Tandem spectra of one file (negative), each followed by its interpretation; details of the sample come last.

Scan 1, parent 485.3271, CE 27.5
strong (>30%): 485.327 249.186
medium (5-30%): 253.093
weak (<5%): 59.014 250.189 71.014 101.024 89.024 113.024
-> Best ion formula, uncertain: C30H45O5-.
Peak formulas, by exact mass: 485.327 C30H45O5- precursor; 249.186 C16H25O2-; 71.014 C3H3O2-; 59.014 C2H3O2-

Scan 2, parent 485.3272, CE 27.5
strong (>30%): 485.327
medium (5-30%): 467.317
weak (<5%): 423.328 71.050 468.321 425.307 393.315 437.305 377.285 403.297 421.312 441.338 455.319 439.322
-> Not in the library, but it fragments like uncaric acid (CC1CCC2(C(=O)O)CCC3(C)C(=CCC4C5(C)CCC(O)C(C)(C)C5C(O)CC43C)C2C1(C)O) offset by -2.0157 = -H2. Ion C30H45O5-, neutral C30H46O5. Treat the relationship as a lead only. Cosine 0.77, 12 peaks.
Peak formulas, by exact mass: 485.327 C30H45O5- precursor; 467.317 C30H43O4- (loss of H2O); 441.338 C29H45O3- (loss of CO2); 439.322 C29H43O3- (loss of CH2O2); 425.307 C28H41O3- (loss of C2H4O2); 423.328 C29H43O2- (loss of CH2O3); 421.312 C29H41O2- (loss of CH2O2 + H2O); 377.285 C27H37O-; 71.050 C4H7O-

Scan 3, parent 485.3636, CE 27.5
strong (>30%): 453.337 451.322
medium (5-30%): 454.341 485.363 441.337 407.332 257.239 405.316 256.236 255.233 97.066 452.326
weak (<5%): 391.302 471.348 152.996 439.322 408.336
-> Likely formula C31H50O4 ([M-H]-, ion C31H49O4-). Likely class: Prenol lipids.
Peak formulas, by exact mass: 485.363 C31H49O4- precursor; 453.337 C30H45O3- (loss of CH4O); 451.322 C30H43O3- (loss of CH6O); 407.332 C29H43O- (loss of C2H6O3); 255.233 C16H31O2-; 97.066 C6H9O-

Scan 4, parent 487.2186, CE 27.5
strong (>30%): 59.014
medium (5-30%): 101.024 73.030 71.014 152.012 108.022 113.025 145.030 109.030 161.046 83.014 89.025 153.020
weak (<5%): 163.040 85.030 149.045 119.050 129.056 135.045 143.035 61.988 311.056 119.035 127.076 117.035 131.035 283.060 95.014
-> Composition C23H35O11-; not identified further.
Peak formulas, by exact mass: 163.040 C9H7O3-; 161.046 C6H9O5-; 153.020 C7H5O4-; 152.012 C7H4O4-•; 149.045 C5H9O5-; 145.030 C9H5O2-; 113.025 C5H5O3-; 109.030 C6H5O2-; 108.022 C6H4O2-•; 101.024 C4H5O3-; 89.025 C3H5O3-; 85.030 C4H5O2-; 83.014 C4H3O2-; 73.030 C3H5O2-; 71.014 C3H3O2-; 59.014 C2H3O2-

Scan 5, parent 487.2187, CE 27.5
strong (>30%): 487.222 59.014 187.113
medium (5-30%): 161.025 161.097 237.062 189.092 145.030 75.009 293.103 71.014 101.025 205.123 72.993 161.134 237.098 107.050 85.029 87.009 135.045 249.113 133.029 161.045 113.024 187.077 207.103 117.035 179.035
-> Likely formula C23H36O11 ([M-H]-, ion C23H35O11-).
Peak formulas, by exact mass: 487.222 C23H35O11- precursor; 293.103 C15H17O6-; 237.098 C9H17O7-; 237.062 C8H13O8-; 207.103 C12H15O3-; 205.123 C13H17O2-; 189.092 C12H13O2-; 187.113 C13H15O-; 187.077 C12H11O2-; 179.035 C9H7O4-; 161.134 C12H17-; 161.097 C11H13O-; 161.045 C6H9O5-; 161.025 C9H5O3-; 145.030 C9H5O2-; 135.045 C8H7O2-; 133.029 C8H5O2-; 117.035 C8H5O-; 113.024 C5H5O3-; 107.050 C7H7O-; 101.025 C4H5O3-; 87.009 C3H3O3-; 85.029 C4H5O2-; 75.009 C2H3O3-; 72.993 C2HO3-; 71.014 C3H3O2-; 59.014 C2H3O2-

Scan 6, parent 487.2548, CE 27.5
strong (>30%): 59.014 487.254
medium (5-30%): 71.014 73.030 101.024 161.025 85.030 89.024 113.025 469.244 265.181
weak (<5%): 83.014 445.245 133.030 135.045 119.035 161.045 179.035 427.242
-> Best ion formula, uncertain: C24H39O10-.
Peak formulas, by exact mass: 487.254 C24H39O10- precursor; 469.244 C24H37O9- (loss of H2O); 445.245 C22H37O9- (loss of C2H2O); 265.181 C16H25O3-; 161.025 C9H5O3-; 113.025 C5H5O3-; 101.024 C4H5O3-; 89.024 C3H5O3-; 85.030 C4H5O2-; 83.014 C4H3O2-; 73.030 C3H5O2-; 71.014 C3H3O2-; 59.014 C2H3O2-

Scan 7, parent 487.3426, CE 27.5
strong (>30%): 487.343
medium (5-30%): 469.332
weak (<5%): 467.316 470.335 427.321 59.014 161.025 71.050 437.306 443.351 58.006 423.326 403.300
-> Composition C30H47O5-; not identified further.
Peak formulas, by exact mass: 487.343 C30H47O5- precursor; 469.332 C30H45O4- (loss of H2O); 437.306 C29H41O3- (loss of CH6O2); 161.025 C9H5O3-; 71.050 C4H7O-; 59.014 C2H3O2-

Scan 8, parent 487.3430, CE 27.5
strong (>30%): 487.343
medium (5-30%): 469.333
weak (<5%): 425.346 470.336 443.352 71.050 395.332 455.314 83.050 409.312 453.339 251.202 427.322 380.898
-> Composition C30H47O5-; not identified further. Likely class: Prenol lipids.
Peak formulas, by exact mass: 487.343 C30H47O5- precursor; 469.333 C30H45O4- (loss of H2O); 427.322 C28H43O3- (loss of C2H4O2); 409.312 C28H41O2- (loss of C2H6O3); 395.332 C28H43O- (loss of C2H4O4); 251.202 C16H27O2-; 83.050 C5H7O-; 71.050 C4H7O-

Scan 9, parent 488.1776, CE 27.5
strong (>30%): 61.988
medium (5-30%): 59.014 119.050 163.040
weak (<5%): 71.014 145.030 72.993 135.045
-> The ion is best explained as C21H30NO12-.
Peak formulas, by exact mass: 163.040 C9H7O3-; 119.050 C8H7O-; 59.014 C2H3O2-

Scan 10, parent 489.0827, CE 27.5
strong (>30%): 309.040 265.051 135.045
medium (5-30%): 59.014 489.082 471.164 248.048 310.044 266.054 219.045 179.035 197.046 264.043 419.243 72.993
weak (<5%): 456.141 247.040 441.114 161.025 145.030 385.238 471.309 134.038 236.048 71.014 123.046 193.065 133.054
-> Likely formula C26H18O10 ([M-H]-, ion C26H17O10-).
Peak formulas, by exact mass: 489.082 C26H17O10- precursor; 309.040 C17H9O6-; 265.051 C16H9O4-; 179.035 C9H7O4-; 135.045 C8H7O2-; 72.993 C2HO3-; 59.014 C2H3O2-

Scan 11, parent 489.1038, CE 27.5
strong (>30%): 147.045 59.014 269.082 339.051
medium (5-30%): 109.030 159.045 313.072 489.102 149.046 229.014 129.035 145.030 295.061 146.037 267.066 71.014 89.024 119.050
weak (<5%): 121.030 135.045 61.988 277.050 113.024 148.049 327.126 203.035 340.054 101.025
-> Likely formula C23H22O12 ([M-H]-, ion C23H21O12-).
Peak formulas, by exact mass: 489.102 C23H21O12- precursor; 313.072 C17H13O6-; 269.082 C16H13O4-; 267.066 C16H11O4-; 159.045 C10H7O2-; 149.046 C5H9O5-; 147.045 C9H7O2-; 145.030 C9H5O2-; 135.045 C8H7O2-; 129.035 C9H5O-; 121.030 C7H5O2-; 119.050 C8H7O-; 109.030 C6H5O2-; 89.024 C3H5O3-; 71.014 C3H3O2-; 59.014 C2H3O2-

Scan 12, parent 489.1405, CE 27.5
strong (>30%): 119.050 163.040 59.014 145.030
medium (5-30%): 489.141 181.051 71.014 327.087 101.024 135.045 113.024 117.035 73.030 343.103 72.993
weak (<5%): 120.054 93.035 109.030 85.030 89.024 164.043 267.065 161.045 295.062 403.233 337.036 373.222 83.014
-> Likely formula C24H26O11 ([M-H]-, ion C24H25O11-).
Peak formulas, by exact mass: 489.141 C24H25O11- precursor; 343.103 C15H19O9-; 327.087 C18H15O6-; 181.051 C9H9O4-; 163.040 C9H7O3-; 145.030 C9H5O2-; 135.045 C8H7O2-; 119.050 C8H7O-; 117.035 C8H5O-; 113.024 C5H5O3-; 101.024 C4H5O3-; 93.035 C6H5O-; 73.030 C3H5O2-; 72.993 C2HO3-; 71.014 C3H3O2-; 59.014 C2H3O2-

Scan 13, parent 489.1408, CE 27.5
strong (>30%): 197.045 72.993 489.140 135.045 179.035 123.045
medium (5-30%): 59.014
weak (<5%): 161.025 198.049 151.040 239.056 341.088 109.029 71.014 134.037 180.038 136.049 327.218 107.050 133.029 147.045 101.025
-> Likely formula C24H26O11 ([M-H]-, ion C24H25O11-).
Peak formulas, by exact mass: 489.140 C24H25O11- precursor; 197.045 C9H9O5-; 179.035 C9H7O4-; 161.025 C9H5O3-; 135.045 C8H7O2-; 123.045 C7H7O2-; 72.993 C2HO3-; 59.014 C2H3O2-

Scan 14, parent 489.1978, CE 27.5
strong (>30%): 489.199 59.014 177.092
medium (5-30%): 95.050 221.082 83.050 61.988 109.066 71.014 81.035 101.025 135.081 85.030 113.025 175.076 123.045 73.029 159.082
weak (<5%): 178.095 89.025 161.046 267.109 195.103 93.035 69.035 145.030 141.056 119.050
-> Composition C22H33O12-; not identified further.
Peak formulas, by exact mass: 489.199 C22H33O12- precursor; 267.109 C10H19O8-; 221.082 C12H13O4-; 195.103 C11H15O3-; 177.092 C11H13O2-; 175.076 C11H11O2-; 161.046 C6H9O5-; 159.082 C11H11O-; 145.030 C9H5O2-; 141.056 C7H9O3-; 135.081 C9H11O-; 123.045 C7H7O2-; 113.025 C5H5O3-; 109.066 C7H9O-; 101.025 C4H5O3-; 95.050 C6H7O-; 93.035 C6H5O-; 89.025 C3H5O3-; 85.030 C4H5O2-; 83.050 C5H7O-; 81.035 C5H5O-; 73.029 C3H5O2-; 71.014 C3H3O2-; 69.035 C4H5O-; 59.014 C2H3O2-

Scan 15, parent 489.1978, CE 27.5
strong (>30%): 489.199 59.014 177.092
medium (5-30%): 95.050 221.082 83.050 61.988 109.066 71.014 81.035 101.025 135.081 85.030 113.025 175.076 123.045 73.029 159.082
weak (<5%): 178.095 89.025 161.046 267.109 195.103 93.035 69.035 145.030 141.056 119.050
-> Composition C22H33O12-; not identified further.
Peak formulas, by exact mass: 489.199 C22H33O12- precursor; 267.109 C10H19O8-; 221.082 C12H13O4-; 195.103 C11H15O3-; 177.092 C11H13O2-; 175.076 C11H11O2-; 161.046 C6H9O5-; 159.082 C11H11O-; 145.030 C9H5O2-; 141.056 C7H9O3-; 135.081 C9H11O-; 123.045 C7H7O2-; 113.025 C5H5O3-; 109.066 C7H9O-; 101.025 C4H5O3-; 95.050 C6H7O-; 93.035 C6H5O-; 89.025 C3H5O3-; 85.030 C4H5O2-; 83.050 C5H7O-; 81.035 C5H5O-; 73.029 C3H5O2-; 71.014 C3H3O2-; 69.035 C4H5O-; 59.014 C2H3O2-

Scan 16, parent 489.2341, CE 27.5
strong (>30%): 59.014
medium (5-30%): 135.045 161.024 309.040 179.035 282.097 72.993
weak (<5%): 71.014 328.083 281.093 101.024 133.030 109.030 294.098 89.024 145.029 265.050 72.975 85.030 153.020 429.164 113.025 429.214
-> Composition C23H37O11-; not identified further.
Peak formulas, by exact mass: 179.035 C9H7O4-; 161.024 C9H5O3-; 135.045 C8H7O2-; 72.993 C2HO3-; 71.014 C3H3O2-; 59.014 C2H3O2-

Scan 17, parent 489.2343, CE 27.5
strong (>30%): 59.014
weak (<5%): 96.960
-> Composition C23H37O11-; not identified further.
Peak formulas, by exact mass: 59.014 C2H3O2-

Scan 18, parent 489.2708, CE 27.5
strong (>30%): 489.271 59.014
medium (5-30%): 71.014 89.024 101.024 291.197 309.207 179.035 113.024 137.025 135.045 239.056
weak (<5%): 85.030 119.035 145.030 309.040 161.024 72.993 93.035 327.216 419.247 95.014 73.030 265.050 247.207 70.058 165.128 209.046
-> Composition C24H41O10-; not identified further. Likely class: Fatty Acyls.
Peak formulas, by exact mass: 489.271 C24H41O10- precursor; 309.207 C18H29O4-; 291.197 C18H27O3-; 247.207 C17H27O-; 179.035 C9H7O4-; 161.024 C9H5O3-; 145.030 C9H5O2-; 137.025 C7H5O3-; 135.045 C8H7O2-; 119.035 C4H7O4-; 113.024 C5H5O3-; 101.024 C4H5O3-; 95.014 C5H3O2-; 93.035 C6H5O-; 89.024 C3H5O3-; 85.030 C4H5O2-; 73.030 C3H5O2-; 72.993 C2HO3-; 71.014 C3H3O2-; 59.014 C2H3O2-

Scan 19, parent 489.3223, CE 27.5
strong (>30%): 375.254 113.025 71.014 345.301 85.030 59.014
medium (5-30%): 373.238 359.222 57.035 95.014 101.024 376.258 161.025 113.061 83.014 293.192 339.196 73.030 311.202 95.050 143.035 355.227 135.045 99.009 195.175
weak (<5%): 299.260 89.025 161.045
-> Unknown.

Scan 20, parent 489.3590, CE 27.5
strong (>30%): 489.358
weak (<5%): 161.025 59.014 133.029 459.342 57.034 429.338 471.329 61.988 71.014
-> Composition C30H49O5-; not identified further.
Peak formulas, by exact mass: 489.358 C30H49O5- precursor; 429.338 C28H45O3- (loss of C2H4O2); 161.025 C9H5O3-; 133.029 C8H5O2-; 71.014 C3H3O2-; 59.014 C2H3O2-; 57.034 C3H5O-

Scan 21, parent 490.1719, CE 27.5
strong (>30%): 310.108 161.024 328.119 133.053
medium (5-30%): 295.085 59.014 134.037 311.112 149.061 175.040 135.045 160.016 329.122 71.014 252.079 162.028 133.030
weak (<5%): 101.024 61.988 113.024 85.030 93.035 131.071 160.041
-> Likely formula C24H29NO10 ([M-H]-, ion C24H28NO10-).
Peak formulas, by exact mass: 310.108 C18H16NO4-; 295.085 C17H13NO4-•; 175.040 C10H7O3-; 161.024 C9H5O3-; 149.061 C9H9O2-; 135.045 C8H7O2-; 134.037 C8H6O2-•; 133.053 C8H7NO-•; 133.030 C8H5O2-; 101.024 C4H5O3-; 71.014 C3H3O2-; 59.014 C2H3O2-

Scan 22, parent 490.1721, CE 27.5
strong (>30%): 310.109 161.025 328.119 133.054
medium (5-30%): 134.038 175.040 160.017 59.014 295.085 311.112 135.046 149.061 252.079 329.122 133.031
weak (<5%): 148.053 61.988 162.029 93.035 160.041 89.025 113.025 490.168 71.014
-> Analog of N-trans-Feruloyloctopamine (COc1cc(C=CC(=O)NCC(O)c2ccc(O)cc2)ccc1O); mass difference +162.0528, +C6H10O5. Likely C24H29NO10, observed as [M-H]-. The link is tentative. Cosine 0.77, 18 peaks.
Peak formulas, by exact mass: 490.168 C24H28NO10- precursor; 328.119 C18H18NO5-; 310.109 C18H16NO4-; 175.040 C10H7O3-; 161.025 C9H5O3-; 160.041 C9H6NO2-; 149.061 C9H9O2-; 135.046 C8H7O2-; 134.038 C8H6O2-•; 133.054 C8H7NO-•; 133.031 C8H5O2-; 93.035 C6H5O-

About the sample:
Study organism: Perilla frutescens
Mass spectrometer: Q Exactive
Study: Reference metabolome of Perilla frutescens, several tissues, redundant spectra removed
